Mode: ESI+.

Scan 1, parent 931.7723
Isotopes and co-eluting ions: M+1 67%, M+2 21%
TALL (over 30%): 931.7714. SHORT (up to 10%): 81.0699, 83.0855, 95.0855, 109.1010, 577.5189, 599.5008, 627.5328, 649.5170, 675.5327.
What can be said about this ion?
Ion C59H104NaO6+, likely [M+Na]+ of C59H104O6; structure open. Class: Glycerolipids. (p = 0.96). Observed at 633 s. CE 30.
Peak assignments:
- 931.7714 C59H104NaO6+ precursor
- 675.5327 C43H72NaO4+
- 599.5008 C37H68NaO4+
- 577.5189 C37H69O4+
- 109.1010 C8H13+
- 95.0855 C7H11+
- 83.0855 C6H11+
- 81.0699 C6H9+

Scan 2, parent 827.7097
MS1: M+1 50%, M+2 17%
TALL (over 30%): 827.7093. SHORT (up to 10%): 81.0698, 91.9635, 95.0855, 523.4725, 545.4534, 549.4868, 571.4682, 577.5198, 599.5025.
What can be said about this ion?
Ion C51H96NaO6+, likely [M+Na]+ of C51H96O6; structure open. Class: Glycerolipids. (p = 0.97). Observed at 618 s. CE 30.
Peak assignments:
- 827.7093 C51H96NaO6+ precursor
- 599.5025 C37H68NaO4+
- 577.5198 C37H69O4+
- 571.4682 C35H64NaO4+
- 549.4868 C35H65O4+
- 545.4534 C33H62NaO4+
- 523.4725 C33H63O4+
- 95.0855 C7H11+
- 81.0698 C6H9+

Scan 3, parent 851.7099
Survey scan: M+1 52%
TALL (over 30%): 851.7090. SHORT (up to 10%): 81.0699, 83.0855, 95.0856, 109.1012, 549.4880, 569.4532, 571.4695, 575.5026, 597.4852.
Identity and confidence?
Ion C53H96NaO6+, likely [M+Na]+ of C53H96O6; structure open. Class: Glycerolipids. (p = 0.95). Observed at 597 s. CE 30.
Peak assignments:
- 851.7090 C53H96NaO6+ precursor
- 597.4852 C37H66NaO4+
- 575.5026 C37H67O4+
- 571.4695 C35H64NaO4+
- 569.4532 C35H62NaO4+
- 549.4880 C35H65O4+
- 109.1012 C8H13+
- 95.0856 C7H11+
- 83.0855 C6H11+
- 81.0699 C6H9+

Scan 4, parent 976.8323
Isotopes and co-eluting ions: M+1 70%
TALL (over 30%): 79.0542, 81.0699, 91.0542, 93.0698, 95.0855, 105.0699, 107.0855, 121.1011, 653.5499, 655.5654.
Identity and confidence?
triacylglycerol; TG 60:8; C63H106O6; [M+NH4]+. Observed at 626 s. CE 30.
Peak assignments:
- 655.5654 C43H75O4+
- 653.5499 C43H73O4+
- 121.1011 C9H13+
- 107.0855 C8H11+
- 105.0699 C8H9+
- 95.0855 C7H11+
- 93.0698 C7H9+
- 91.0542 C7H7+
- 81.0699 C6H9+
- 79.0542 C6H7+

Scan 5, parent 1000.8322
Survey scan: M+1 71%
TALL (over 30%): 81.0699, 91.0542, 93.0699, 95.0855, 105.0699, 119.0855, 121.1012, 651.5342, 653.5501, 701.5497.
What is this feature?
triacylglycerol; TG 62:10; C65H106O6; [M+NH4]+. Sum composition; the individual chains are not resolved. Observed at 604 s. CE 30.
Peak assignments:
- 701.5497 C47H73O4+
- 653.5501 C43H73O4+
- 651.5342 C43H71O4+
- 121.1012 C9H13+
- 119.0855 C9H11+
- 105.0699 C8H9+
- 95.0855 C7H11+
- 93.0699 C7H9+
- 91.0542 C7H7+
- 81.0699 C6H9+

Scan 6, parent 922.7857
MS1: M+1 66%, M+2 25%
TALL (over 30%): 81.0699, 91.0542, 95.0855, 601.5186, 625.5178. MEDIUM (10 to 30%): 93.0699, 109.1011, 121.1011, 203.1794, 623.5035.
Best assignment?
[M+NH4]+ of TG 56:7, C59H100O6 (rule-based lipid annotation). Observed at 593 s. CE 30.
Peak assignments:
- 625.5178 C41H69O4+
- 623.5035 C41H67O4+
- 601.5186 C39H69O4+
- 203.1794 C15H23+
- 121.1011 C9H13+
- 109.1011 C8H13+
- 95.0855 C7H11+
- 93.0699 C7H9+
- 91.0542 C7H7+
- 81.0699 C6H9+

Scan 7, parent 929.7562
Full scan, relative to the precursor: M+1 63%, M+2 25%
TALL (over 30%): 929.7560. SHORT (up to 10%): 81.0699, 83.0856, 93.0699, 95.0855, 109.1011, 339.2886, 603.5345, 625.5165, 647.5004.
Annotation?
Ion C59H102NaO6+, likely [M+Na]+ of C59H102O6; structure open. Class: Glycerolipids. (p = 0.92). Observed at 617 s. CE 30.
Peak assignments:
- 929.7560 C59H102NaO6+ precursor
- 647.5004 C41H68NaO4+
- 625.5165 C39H70NaO4+
- 603.5345 C39H71O4+
- 339.2886 C21H39O3+
- 109.1011 C8H13+
- 95.0855 C7H11+
- 93.0699 C7H9+
- 83.0856 C6H11+
- 81.0699 C6H9+

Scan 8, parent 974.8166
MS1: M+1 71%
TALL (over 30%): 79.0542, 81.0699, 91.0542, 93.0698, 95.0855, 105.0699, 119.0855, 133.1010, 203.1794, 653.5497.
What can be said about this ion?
triacylglycerol; TG 60:9; C63H104O6; [M+NH4]+. Only the total of carbons and double bonds is known. Observed at 605 s. CE 30.
Peak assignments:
- 653.5497 C43H73O4+
- 203.1794 C15H23+
- 133.1010 C10H13+
- 119.0855 C9H11+
- 105.0699 C8H9+
- 95.0855 C7H11+
- 93.0698 C7H9+
- 91.0542 C7H7+
- 81.0699 C6H9+
- 79.0542 C6H7+

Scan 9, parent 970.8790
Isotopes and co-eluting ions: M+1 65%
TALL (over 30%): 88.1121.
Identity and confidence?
The ion is C62H116NO6+. (p = 0.91). Observed at 631 s. CE 30.

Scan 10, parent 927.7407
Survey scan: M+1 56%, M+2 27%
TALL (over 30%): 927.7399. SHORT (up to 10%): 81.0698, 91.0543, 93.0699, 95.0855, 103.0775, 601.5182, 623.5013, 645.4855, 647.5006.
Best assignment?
Ion C59H100NaO6+, likely [M+Na]+ of C59H100O6; structure open. Class: Glycerolipids. (p = 0.94). Observed at 594 s. CE 30.
Peak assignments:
- 927.7399 C59H100NaO6+ precursor
- 647.5006 C41H68NaO4+
- 645.4855 C41H66NaO4+
- 601.5182 C39H69O4+
- 95.0855 C7H11+
- 93.0699 C7H9+
- 91.0543 C7H7+
- 81.0698 C6H9+

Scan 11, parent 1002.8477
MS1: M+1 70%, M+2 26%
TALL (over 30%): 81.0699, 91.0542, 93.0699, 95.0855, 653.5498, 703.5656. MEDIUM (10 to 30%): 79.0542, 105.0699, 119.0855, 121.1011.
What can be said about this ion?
[M+NH4]+ of TG 62:9, C65H108O6 (rule-based lipid annotation). Observed at 622 s. CE 30.
Peak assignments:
- 703.5656 C47H75O4+
- 653.5498 C43H73O4+
- 121.1011 C9H13+
- 119.0855 C9H11+
- 105.0699 C8H9+
- 95.0855 C7H11+
- 93.0699 C7H9+
- 91.0542 C7H7+
- 81.0699 C6H9+
- 79.0542 C6H7+

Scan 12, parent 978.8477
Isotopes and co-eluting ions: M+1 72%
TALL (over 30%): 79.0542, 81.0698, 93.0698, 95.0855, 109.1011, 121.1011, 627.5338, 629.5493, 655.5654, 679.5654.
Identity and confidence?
Lipid: TG 60:7 (C63H108O6, [M+NH4]+). Sum composition; the individual chains are not resolved. Observed at 639 s. CE 30.
Peak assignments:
- 679.5654 C45H75O4+
- 655.5654 C43H75O4+
- 629.5493 C41H73O4+
- 627.5338 C41H71O4+
- 121.1011 C9H13+
- 109.1011 C8H13+
- 95.0855 C7H11+
- 93.0698 C7H9+
- 81.0698 C6H9+
- 79.0542 C6H7+

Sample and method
Sample origin: Homo sapiens
Instrument: Thermo Q Exactive HF hybrid Orbitrap
Method: reversed phase C18, positive mode
Genotype: HADHA mutant
Material: iPSC-derived cardiomyocytes
Mass range: lowmz
Treatment: fatty acid supplementation
Time: 12 days
Project: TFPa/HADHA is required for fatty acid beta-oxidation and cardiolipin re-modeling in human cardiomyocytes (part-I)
